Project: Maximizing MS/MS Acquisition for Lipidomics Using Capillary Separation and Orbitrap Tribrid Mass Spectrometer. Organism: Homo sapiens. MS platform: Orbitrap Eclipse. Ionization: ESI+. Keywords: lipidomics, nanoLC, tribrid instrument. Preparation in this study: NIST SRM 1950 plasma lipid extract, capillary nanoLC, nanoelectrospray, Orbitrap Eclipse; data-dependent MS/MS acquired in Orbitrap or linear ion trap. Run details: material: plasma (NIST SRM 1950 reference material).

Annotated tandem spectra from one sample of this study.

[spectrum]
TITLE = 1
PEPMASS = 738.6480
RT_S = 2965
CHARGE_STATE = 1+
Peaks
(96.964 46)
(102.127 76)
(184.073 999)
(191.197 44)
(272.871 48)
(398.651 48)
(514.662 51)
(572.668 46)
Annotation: Not annotated.

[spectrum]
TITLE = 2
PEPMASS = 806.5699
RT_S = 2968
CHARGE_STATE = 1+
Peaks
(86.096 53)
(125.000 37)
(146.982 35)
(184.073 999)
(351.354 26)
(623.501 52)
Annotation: C46H81NO8P+; most likely C46H80NO8P as [M+H]+. No structure assigned. Class: Glycerophospholipids. Estimated probability 0.93.
Fragment ions: 86.096: C5H12N+; 184.073: C5H15NO4P+

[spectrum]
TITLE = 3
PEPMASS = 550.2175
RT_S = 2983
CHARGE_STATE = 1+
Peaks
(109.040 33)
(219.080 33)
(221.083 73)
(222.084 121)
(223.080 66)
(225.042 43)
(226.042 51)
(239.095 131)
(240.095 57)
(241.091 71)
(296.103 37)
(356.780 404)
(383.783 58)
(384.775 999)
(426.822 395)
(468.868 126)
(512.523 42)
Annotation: Not annotated.

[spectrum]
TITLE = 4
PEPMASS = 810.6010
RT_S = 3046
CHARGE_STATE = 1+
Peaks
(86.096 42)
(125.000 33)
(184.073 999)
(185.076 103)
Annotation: C46H85NO8P+; most likely C46H84NO8P as [M+H]+. No structure assigned. Class: Glycerophospholipids. Estimated probability 0.92.
Fragment ions: 86.096: C5H12N+; 184.073: C5H15NO4P+

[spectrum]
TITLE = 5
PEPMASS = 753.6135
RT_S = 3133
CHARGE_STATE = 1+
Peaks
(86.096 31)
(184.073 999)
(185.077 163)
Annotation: No annotation.

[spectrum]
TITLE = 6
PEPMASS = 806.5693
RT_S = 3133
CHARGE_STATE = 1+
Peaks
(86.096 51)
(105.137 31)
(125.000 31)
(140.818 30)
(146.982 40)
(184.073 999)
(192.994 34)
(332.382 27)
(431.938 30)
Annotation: Lipid PC 38:6 (C46H80NO8P, [M+H]+); chains and positions are not fixed. Estimated probability 0.95.
Fragment ions: 86.096: C5H12N+; 184.073: C5H15NO4P+

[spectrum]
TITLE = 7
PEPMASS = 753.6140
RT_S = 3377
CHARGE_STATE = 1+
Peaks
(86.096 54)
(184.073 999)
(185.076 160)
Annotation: No confident match or formula.

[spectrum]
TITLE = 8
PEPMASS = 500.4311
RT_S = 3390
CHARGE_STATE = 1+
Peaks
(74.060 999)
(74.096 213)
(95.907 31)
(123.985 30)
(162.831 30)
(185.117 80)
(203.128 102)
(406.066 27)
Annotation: Precursor ion composition C29H58NO5+; no structure assigned.
Fragment ions: 74.060: C3H8NO+; 74.096: C4H12N+; 185.117: C10H17O3+; 203.128: C10H19O4+
